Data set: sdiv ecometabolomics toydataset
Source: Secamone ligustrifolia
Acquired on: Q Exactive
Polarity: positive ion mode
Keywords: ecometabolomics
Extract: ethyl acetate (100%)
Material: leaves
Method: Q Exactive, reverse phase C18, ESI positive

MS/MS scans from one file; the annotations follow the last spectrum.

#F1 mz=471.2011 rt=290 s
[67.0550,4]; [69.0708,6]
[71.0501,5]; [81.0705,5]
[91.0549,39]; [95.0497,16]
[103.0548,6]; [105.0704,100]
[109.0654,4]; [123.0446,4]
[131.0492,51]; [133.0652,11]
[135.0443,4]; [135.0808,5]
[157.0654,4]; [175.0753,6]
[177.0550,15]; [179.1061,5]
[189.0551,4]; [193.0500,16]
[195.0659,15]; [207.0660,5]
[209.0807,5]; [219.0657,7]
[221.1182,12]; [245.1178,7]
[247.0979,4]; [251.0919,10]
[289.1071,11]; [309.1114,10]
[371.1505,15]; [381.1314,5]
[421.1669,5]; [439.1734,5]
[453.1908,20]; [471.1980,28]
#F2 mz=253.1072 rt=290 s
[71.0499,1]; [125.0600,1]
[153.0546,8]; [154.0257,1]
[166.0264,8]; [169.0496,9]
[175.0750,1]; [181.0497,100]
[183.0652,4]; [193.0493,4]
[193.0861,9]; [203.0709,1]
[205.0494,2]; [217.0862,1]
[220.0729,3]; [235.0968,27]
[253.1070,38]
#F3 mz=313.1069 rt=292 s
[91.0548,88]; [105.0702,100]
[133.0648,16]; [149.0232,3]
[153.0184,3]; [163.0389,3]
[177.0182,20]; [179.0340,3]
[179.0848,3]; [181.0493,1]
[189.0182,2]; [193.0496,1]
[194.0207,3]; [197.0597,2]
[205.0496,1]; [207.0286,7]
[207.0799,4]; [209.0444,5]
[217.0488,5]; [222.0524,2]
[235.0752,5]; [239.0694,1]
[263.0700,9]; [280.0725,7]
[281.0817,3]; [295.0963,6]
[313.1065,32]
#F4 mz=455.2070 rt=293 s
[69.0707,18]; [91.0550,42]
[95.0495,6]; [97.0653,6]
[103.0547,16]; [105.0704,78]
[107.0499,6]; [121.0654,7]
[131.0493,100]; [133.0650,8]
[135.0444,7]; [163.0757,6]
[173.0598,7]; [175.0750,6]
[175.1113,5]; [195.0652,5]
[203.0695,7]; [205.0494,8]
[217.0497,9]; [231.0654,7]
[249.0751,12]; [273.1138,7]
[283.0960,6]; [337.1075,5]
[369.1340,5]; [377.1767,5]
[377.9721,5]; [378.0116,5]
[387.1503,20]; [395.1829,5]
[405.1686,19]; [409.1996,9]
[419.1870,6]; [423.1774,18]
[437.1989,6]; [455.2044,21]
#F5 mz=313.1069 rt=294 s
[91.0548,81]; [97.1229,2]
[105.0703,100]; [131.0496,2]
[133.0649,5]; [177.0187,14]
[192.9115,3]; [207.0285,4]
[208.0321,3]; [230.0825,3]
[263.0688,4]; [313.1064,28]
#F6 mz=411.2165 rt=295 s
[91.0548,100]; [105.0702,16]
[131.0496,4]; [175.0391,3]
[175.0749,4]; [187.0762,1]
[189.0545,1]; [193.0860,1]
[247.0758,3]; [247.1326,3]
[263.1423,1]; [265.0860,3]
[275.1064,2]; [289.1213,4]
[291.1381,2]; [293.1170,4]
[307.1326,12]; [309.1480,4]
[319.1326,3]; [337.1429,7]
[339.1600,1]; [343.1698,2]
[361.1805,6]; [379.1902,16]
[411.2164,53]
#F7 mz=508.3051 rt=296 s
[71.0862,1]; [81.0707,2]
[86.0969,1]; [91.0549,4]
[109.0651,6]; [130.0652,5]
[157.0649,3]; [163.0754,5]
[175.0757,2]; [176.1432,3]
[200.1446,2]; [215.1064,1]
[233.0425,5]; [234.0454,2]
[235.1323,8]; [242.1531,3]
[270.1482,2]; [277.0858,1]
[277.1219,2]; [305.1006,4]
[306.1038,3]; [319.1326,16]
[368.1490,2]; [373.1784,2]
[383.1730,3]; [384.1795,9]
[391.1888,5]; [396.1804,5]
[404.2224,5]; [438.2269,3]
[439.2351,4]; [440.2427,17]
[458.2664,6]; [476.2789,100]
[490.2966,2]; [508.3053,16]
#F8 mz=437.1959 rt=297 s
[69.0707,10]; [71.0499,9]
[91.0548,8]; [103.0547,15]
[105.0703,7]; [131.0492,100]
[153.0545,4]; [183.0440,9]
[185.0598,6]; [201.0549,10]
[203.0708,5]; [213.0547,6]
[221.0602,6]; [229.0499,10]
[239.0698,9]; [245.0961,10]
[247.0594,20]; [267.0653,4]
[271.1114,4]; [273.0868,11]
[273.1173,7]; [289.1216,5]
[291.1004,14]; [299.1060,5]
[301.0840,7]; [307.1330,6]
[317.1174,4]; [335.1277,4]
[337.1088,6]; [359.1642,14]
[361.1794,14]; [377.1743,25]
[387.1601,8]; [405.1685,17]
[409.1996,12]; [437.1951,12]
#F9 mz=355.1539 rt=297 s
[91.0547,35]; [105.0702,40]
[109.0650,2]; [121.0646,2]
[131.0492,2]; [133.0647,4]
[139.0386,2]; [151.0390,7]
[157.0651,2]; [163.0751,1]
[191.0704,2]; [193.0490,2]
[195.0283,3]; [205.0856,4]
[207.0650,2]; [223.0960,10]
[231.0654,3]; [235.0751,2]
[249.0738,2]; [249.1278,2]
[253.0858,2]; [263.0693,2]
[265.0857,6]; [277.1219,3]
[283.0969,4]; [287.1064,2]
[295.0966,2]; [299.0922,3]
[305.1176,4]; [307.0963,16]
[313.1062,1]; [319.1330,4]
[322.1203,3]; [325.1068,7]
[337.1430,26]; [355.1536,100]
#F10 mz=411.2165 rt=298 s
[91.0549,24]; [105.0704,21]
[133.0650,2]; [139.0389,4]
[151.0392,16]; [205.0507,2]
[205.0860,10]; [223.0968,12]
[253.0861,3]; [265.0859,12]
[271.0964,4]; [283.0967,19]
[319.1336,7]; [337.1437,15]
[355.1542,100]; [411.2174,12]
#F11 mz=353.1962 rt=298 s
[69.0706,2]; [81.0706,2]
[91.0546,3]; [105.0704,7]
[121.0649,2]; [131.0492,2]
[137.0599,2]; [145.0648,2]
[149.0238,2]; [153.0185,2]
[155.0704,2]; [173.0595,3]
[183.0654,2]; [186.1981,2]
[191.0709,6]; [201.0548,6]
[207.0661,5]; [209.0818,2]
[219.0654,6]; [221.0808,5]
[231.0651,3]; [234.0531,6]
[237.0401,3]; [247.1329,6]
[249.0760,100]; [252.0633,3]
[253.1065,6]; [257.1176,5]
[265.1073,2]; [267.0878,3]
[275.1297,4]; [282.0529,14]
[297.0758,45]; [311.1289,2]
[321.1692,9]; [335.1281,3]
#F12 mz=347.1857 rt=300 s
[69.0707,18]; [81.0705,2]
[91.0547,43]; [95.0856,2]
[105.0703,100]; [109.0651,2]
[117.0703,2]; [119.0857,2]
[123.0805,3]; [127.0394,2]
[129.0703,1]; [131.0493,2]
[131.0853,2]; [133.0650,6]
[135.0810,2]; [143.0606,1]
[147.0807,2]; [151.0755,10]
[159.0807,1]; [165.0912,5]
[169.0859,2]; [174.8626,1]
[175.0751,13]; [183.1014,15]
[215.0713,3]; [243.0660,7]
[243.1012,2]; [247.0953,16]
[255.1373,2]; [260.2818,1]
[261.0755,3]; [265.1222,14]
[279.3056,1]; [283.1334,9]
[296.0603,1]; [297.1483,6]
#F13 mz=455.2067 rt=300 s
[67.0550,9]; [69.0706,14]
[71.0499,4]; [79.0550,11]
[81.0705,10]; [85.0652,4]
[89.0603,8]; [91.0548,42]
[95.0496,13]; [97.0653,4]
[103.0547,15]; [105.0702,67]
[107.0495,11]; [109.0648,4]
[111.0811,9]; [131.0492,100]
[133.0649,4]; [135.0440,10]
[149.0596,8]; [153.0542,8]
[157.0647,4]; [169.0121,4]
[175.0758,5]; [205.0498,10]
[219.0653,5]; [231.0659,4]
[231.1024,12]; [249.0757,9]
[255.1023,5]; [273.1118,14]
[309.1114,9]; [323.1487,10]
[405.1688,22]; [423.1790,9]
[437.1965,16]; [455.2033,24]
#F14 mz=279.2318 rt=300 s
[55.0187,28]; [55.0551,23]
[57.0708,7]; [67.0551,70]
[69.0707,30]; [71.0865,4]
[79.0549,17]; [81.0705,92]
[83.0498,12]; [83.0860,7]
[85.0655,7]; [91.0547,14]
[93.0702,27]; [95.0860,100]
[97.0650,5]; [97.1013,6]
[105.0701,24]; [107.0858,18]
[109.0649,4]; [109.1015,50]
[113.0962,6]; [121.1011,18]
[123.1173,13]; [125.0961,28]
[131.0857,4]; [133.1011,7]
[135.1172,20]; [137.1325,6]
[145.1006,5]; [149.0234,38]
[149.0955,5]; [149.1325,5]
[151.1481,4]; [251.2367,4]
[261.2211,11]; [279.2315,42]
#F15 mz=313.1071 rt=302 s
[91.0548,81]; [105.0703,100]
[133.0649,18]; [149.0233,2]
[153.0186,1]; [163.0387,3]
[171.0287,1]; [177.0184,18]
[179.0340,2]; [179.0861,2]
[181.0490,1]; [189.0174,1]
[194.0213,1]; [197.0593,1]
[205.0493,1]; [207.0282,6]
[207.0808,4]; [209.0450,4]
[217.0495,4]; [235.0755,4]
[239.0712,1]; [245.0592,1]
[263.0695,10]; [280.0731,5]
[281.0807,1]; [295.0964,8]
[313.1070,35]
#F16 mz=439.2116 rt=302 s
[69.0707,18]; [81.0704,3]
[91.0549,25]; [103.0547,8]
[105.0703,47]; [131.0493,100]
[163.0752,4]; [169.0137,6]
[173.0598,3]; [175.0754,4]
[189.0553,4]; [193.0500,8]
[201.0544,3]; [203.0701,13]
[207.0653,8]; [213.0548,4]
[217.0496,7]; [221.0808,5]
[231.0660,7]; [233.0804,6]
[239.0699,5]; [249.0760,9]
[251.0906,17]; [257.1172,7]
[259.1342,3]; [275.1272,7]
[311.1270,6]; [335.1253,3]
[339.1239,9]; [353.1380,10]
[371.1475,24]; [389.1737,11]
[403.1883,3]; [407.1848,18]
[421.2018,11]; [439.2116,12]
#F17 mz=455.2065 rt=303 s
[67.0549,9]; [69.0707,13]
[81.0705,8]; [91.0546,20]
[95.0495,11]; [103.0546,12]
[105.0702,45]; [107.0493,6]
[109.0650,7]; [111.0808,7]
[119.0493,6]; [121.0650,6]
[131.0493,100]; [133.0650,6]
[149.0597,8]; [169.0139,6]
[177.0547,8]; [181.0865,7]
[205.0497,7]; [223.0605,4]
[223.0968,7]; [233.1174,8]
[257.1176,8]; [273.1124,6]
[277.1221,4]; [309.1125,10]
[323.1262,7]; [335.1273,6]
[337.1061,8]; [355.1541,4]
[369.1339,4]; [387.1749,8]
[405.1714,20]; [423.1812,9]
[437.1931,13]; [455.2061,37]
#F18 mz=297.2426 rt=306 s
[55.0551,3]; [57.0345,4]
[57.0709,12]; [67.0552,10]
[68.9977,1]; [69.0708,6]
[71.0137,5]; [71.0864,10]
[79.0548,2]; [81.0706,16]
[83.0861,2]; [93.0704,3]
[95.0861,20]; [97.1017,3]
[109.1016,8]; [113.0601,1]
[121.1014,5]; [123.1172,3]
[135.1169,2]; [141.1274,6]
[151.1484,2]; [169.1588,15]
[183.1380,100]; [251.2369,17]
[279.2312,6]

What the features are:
F1 (471.2011): Best ion formula, uncertain: C26H31O8+. Confidence 0.88.
Peaks: m/z 471.1980 C26H31O8+ (precursor); m/z 453.1908 C26H29O7+ (H2O lost); m/z 421.1669 C25H25O6+ (CH6O2 lost); m/z 371.1505 C21H23O6+; m/z 289.1071 C16H17O5+; m/z 251.0919 C13H15O5+; m/z 247.0979 C14H15O4+; m/z 245.1178 C15H17O3+; m/z 221.1182 C13H17O3+; m/z 219.0657 C12H11O4+; m/z 209.0807 C11H13O4+; m/z 207.0660 C11H11O4+; m/z 195.0659 C10H11O4+; m/z 193.0500 C10H9O4+; m/z 189.0551 C11H9O3+; m/z 177.0550 C10H9O3+; m/z 175.0753 C11H11O2+; m/z 157.0654 C11H9O+; m/z 135.0808 C9H11O+; m/z 135.0443 C8H7O2+; m/z 133.0652 C9H9O+; m/z 131.0492 C9H7O+; m/z 123.0446 C7H7O2+; m/z 109.0654 C7H9O+; m/z 105.0704 C8H9+; m/z 103.0548 C8H7+; m/z 95.0497 C6H7O+; m/z 91.0549 C7H7+; m/z 81.0705 C6H9+; m/z 71.0501 C4H7O+; m/z 69.0708 C5H9+; m/z 67.0550 C5H7+
F2 (253.1072): The ion is C13H17O5+. Confidence 0.99.
Peaks: m/z 253.1070 C13H17O5+ (precursor); m/z 235.0968 C13H15O4+ (H2O lost); m/z 193.0861 C11H13O3+ (C2H4O2 lost); m/z 181.0497 C9H9O4+ (C4H8O lost); m/z 169.0496 C8H9O4+ (C5H8O lost); m/z 153.0546 C8H9O3+
F3 (313.1069): Likely formula C18H16O5 ([M+H]+, ion C18H17O5+). Likely class: Linear 1,3-diarylpropanoids.
Peaks: m/z 313.1065 C18H17O5+ (precursor); m/z 209.0444 C10H9O5+; m/z 177.0182 C9H5O4+; m/z 133.0648 C9H9O+; m/z 105.0702 C8H9+; m/z 91.0548 C7H7+
F4 (455.2070): The ion is C26H31O7+. Confidence 1.00.
Peaks: m/z 455.2044 C26H31O7+ (precursor); m/z 437.1989 C26H29O6+ (H2O lost); m/z 419.1870 C26H27O5+ (2 H2O lost); m/z 377.1767 C24H25O4+ (C2H6O3 lost); m/z 369.1340 C21H21O6+ (C5H10O lost); m/z 337.1075 C20H17O5+; m/z 273.1138 C16H17O4+; m/z 231.0654 C13H11O4+; m/z 217.0497 C12H9O4+; m/z 205.0494 C11H9O4+; m/z 195.0652 C10H11O4+; m/z 173.0598 C11H9O2+; m/z 163.0757 C10H11O2+; m/z 135.0444 C8H7O2+; m/z 133.0650 C9H9O+; m/z 131.0493 C9H7O+; m/z 121.0654 C8H9O+; m/z 107.0499 C7H7O+; m/z 105.0704 C8H9+; m/z 103.0547 C8H7+; m/z 97.0653 C6H9O+; m/z 95.0495 C6H7O+; m/z 91.0550 C7H7+; m/z 69.0707 C5H9+
F5 (313.1069): The ion is C18H17O5+. Likely class: Linear 1,3-diarylpropanoids.
Peaks: m/z 313.1064 C18H17O5+ (precursor); m/z 177.0187 C9H5O4+; m/z 133.0649 C9H9O+; m/z 105.0703 C8H9+; m/z 91.0548 C7H7+
F6 (411.2165): The ion is C25H31O5+. Confidence 0.93.
Peaks: m/z 411.2164 C25H31O5+ (precursor); m/z 361.1805 C24H25O3+ (CH6O2 lost); m/z 105.0702 C8H9+; m/z 91.0548 C7H7+
F7 (508.3051): Unknown.
F8 (437.1959): The ion is C26H29O6+. Confidence 0.97.
Peaks: m/z 437.1951 C26H29O6+ (precursor); m/z 387.1601 C25H23O4+ (CH6O2 lost); m/z 359.1642 C24H23O3+ (C2H6O3 lost); m/z 337.1088 C20H17O5+; m/z 317.1174 C21H17O3+; m/z 307.1330 C20H19O3+; m/z 267.0653 C16H11O4+; m/z 245.0961 C18H13O+; m/z 229.0499 C13H9O4+; m/z 221.0602 C15H9O2+; m/z 213.0547 C13H9O3+; m/z 203.0708 C12H11O3+; m/z 201.0549 C12H9O3+; m/z 185.0598 C12H9O2+; m/z 183.0440 C12H7O2+; m/z 153.0545 C8H9O3+; m/z 131.0492 C9H7O+; m/z 105.0703 C8H9+; m/z 103.0547 C8H7+; m/z 91.0548 C7H7+; m/z 71.0499 C4H7O+; m/z 69.0707 C5H9+
F9 (355.1539): Likely formula C21H22O5 ([M+H]+, ion C21H23O5+). Likely class: Linear 1,3-diarylpropanoids. Confidence 0.99.
Peaks: m/z 355.1536 C21H23O5+ (precursor); m/z 319.1330 C21H19O3+ (2 H2O lost); m/z 305.1176 C20H17O3+ (CH6O2 lost); m/z 299.0922 C17H15O5+ (C4H8 lost); m/z 283.0969 C17H15O4+ (C4H8O lost); m/z 249.1278 C18H17O+; m/z 231.0654 C13H11O4+; m/z 191.0704 C11H11O3+; m/z 157.0651 C11H9O+; m/z 151.0390 C8H7O3+; m/z 139.0386 C7H7O3+; m/z 133.0647 C9H9O+; m/z 131.0492 C9H7O+; m/z 109.0650 C7H9O+; m/z 105.0702 C8H9+; m/z 91.0547 C7H7+
F10 (411.2165): The ion is C25H31O5+. Likely class: Linear 1,3-diarylpropanoids.
Peaks: m/z 411.2174 C25H31O5+ (precursor); m/z 355.1542 C21H23O5+ (C4H8 lost); m/z 337.1437 C21H21O4+ (C4H10O lost); m/z 283.0967 C17H15O4+; m/z 265.0859 C17H13O3+; m/z 223.0968 C12H15O4+; m/z 205.0860 C12H13O3+; m/z 151.0392 C8H7O3+; m/z 139.0389 C7H7O3+; m/z 105.0704 C8H9+; m/z 91.0549 C7H7+
F11 (353.1962): Not annotated.
F12 (347.1857): Likely formula C20H26O5 ([M+H]+, ion C20H27O5+).
Peaks: m/z 283.1334 C18H19O3+ (C2H8O2 lost); m/z 183.1014 C10H15O3+; m/z 175.0751 C11H11O2+; m/z 165.0912 C10H13O2+; m/z 151.0755 C9H11O2+; m/z 133.0650 C9H9O+; m/z 105.0703 C8H9+; m/z 91.0547 C7H7+; m/z 69.0707 C5H9+
F13 (455.2067): The ion is C26H31O7+. Confidence 0.99.
Peaks: m/z 455.2033 C26H31O7+ (precursor); m/z 437.1965 C26H29O6+ (H2O lost); m/z 255.1023 C16H15O3+; m/z 249.0757 C13H13O5+; m/z 231.1024 C14H15O3+; m/z 231.0659 C13H11O4+; m/z 219.0653 C12H11O4+; m/z 205.0498 C11H9O4+; m/z 175.0758 C11H11O2+; m/z 157.0647 C11H9O+; m/z 149.0596 C9H9O2+; m/z 135.0440 C8H7O2+; m/z 133.0649 C9H9O+; m/z 131.0492 C9H7O+; m/z 111.0811 C7H11O+; m/z 109.0648 C7H9O+; m/z 107.0495 C7H7O+; m/z 105.0702 C8H9+; m/z 103.0547 C8H7+; m/z 97.0653 C6H9O+; m/z 95.0496 C6H7O+; m/z 91.0548 C7H7+; m/z 85.0652 C5H9O+; m/z 81.0705 C6H9+; m/z 79.0550 C6H7+; m/z 71.0499 C4H7O+; m/z 69.0706 C5H9+; m/z 67.0550 C5H7+
F14 (279.2318): The ion is C18H31O2+. Likely class: Fatty Acyls. Confidence 1.00.
Peaks: m/z 279.2315 C18H31O2+ (precursor); m/z 149.1325 C11H17+; m/z 137.1325 C10H17+; m/z 135.1172 C10H15+; m/z 133.1011 C10H13+; m/z 125.0961 C8H13O+; m/z 123.1173 C9H15+; m/z 121.1011 C9H13+; m/z 113.0962 C7H13O+; m/z 109.1015 C8H13+; m/z 109.0649 C7H9O+; m/z 107.0858 C8H11+; m/z 105.0701 C8H9+; m/z 97.1013 C7H13+; m/z 97.0650 C6H9O+; m/z 95.0860 C7H11+; m/z 93.0702 C7H9+; m/z 91.0547 C7H7+; m/z 85.0655 C5H9O+; m/z 83.0860 C6H11+; m/z 83.0498 C5H7O+; m/z 81.0705 C6H9+; m/z 79.0549 C6H7+; m/z 71.0865 C5H11+; m/z 69.0707 C5H9+; m/z 67.0551 C5H7+; m/z 57.0708 C4H9+; m/z 55.0551 C4H7+; m/z 55.0187 C3H3O+
F15 (313.1071): The ion is C18H17O5+. Likely class: Linear 1,3-diarylpropanoids.
Peaks: m/z 313.1070 C18H17O5+ (precursor); m/z 295.0964 C18H15O4+ (H2O lost); m/z 235.0755 C16H11O2+ (C2H6O3 lost); m/z 217.0495 C12H9O4+ (C6H8O lost); m/z 177.0184 C9H5O4+; m/z 133.0649 C9H9O+; m/z 105.0703 C8H9+; m/z 91.0548 C7H7+
F16 (439.2116): Likely formula C26H30O6 ([M+H]+, ion C26H31O6+). Confidence 0.90.
Peaks: m/z 439.2116 C26H31O6+ (precursor); m/z 421.2018 C26H29O5+ (H2O lost); m/z 339.1239 C20H19O5+; m/z 249.0760 C13H13O5+; m/z 231.0660 C13H11O4+; m/z 221.0808 C12H13O4+; m/z 217.0496 C12H9O4+; m/z 207.0653 C11H11O4+; m/z 203.0701 C12H11O3+; m/z 193.0500 C10H9O4+; m/z 169.0137 C7H5O5+; m/z 131.0493 C9H7O+; m/z 105.0703 C8H9+; m/z 103.0547 C8H7+; m/z 91.0549 C7H7+; m/z 69.0707 C5H9+
F17 (455.2065): The ion is C26H31O7+.
Peaks: m/z 455.2061 C26H31O7+ (precursor); m/z 423.1812 C25H27O6+ (CH4O lost); m/z 405.1714 C25H25O5+ (CH6O2 lost); m/z 309.1125 C19H17O4+; m/z 273.1124 C16H17O4+; m/z 257.1176 C16H17O3+; m/z 233.1174 C14H17O3+; m/z 223.0968 C12H15O4+; m/z 205.0497 C11H9O4+; m/z 181.0865 C10H13O3+; m/z 177.0547 C10H9O3+; m/z 169.0139 C7H5O5+; m/z 149.0597 C9H9O2+; m/z 133.0650 C9H9O+; m/z 131.0493 C9H7O+; m/z 121.0650 C8H9O+; m/z 119.0493 C8H7O+; m/z 111.0808 C7H11O+; m/z 109.0650 C7H9O+; m/z 107.0493 C7H7O+; m/z 105.0702 C8H9+; m/z 103.0546 C8H7+; m/z 95.0495 C6H7O+; m/z 91.0546 C7H7+; m/z 81.0705 C6H9+; m/z 69.0707 C5H9+; m/z 67.0549 C5H7+
F18 (297.2426): The ion is C18H33O3+. Confidence 1.00.
Peaks: m/z 251.2369 C17H31O+ (CH2O2 lost); m/z 183.1380 C11H19O2+; m/z 169.1588 C11H21O+; m/z 141.1274 C9H17O+; m/z 121.1014 C9H13+; m/z 109.1016 C8H13+; m/z 95.0861 C7H11+; m/z 81.0706 C6H9+; m/z 71.0864 C5H11+; m/z 71.0137 C3H3O2+; m/z 69.0708 C5H9+; m/z 67.0552 C5H7+; m/z 57.0709 C4H9+; m/z 57.0345 C3H5O+
